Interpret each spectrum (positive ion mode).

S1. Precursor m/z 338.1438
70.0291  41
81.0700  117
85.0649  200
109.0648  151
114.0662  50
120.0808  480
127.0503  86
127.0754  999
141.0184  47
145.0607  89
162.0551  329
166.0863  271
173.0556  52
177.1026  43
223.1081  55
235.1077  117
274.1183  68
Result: Ion formula C13H24NO9+; adduct and structure open. Estimated probability 0.95. RT 58 s.
Annotated peaks: 81.0700 C6H9+; 85.0649 C5H9O+; 109.0648 C7H9O+; 127.0754 C7H11O2+; 141.0184 C6H5O4+; 162.0551 C9H8NO2+; 166.0863 C9H12NO2+

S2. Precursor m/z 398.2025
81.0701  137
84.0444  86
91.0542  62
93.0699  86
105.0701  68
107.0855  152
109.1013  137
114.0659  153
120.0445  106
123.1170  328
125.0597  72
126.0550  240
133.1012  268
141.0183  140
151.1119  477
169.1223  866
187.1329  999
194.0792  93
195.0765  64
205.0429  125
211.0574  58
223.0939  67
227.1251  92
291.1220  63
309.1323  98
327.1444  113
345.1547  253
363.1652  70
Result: Ion formula C16H32NO10+; adduct and structure open. Estimated probability 0.99. RT 58 s.
Annotated peaks: 81.0701 C6H9+; 91.0542 C7H7+; 93.0699 C7H9+; 105.0701 C8H9+; 107.0855 C8H11+; 109.1013 C8H13+; 123.1170 C9H15+; 125.0597 C7H9O2+; 133.1012 C10H13+; 141.0183 C6H5O4+; 151.1119 C10H15O+; 169.1223 C10H17O2+; 187.1329 C10H19O3+; 309.1323 C16H21O6+ (H11NO4 lost); 327.1444 C16H23O7+ (H9NO3 lost); 345.1547 C16H25O8+ (2 H2O + NH3 lost); 363.1652 C16H27O9+ (H2O + NH3 lost)

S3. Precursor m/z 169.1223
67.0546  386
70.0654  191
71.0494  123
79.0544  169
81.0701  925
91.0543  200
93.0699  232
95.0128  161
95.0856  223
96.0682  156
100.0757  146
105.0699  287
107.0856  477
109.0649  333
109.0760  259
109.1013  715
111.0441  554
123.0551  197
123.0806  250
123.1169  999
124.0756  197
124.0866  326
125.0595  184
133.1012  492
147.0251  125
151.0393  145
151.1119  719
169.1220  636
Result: Formula only (level 4): ion C10H17O2+; adduct uncertain. Possibly an in-source product of S2. RT 59 s.
Annotated peaks: 67.0546 C5H7+; 71.0494 C4H7O+ (C6H10O lost); 79.0544 C6H7+ (C4H10O2 lost); 81.0701 C6H9+ (C4H8O2 lost); 91.0543 C7H7+ (C3H10O2 lost); 93.0699 C7H9+ (C3H8O2 lost); 95.0856 C7H11+ (C3H6O2 lost); 105.0699 C8H9+ (C2H8O2 lost); 107.0856 C8H11+ (C2H6O2 lost); 109.0649 C7H9O+ (C3H8O lost); 109.1013 C8H13+ (C2H4O2 lost); 111.0441 C6H7O2+ (C4H10 lost); 123.0806 C8H11O+ (C2H6O lost); 123.1169 C9H15+ (CH2O2 lost); 125.0595 C7H9O2+ (C3H8 lost); 133.1012 C10H13+ (2 H2O lost); 151.1119 C10H15O+ (H2O lost); 169.1220 C10H17O2+ precursor

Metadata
Organism or sample type: Homo sapiens
Acquired on: Q Exactive
Run details: method: C18 RP-UHPLC, positive mode, Q Exactive; material: urine
Study: IIN - Seed Urine Data
Tags: Urine, Diabetes, Human
Accession: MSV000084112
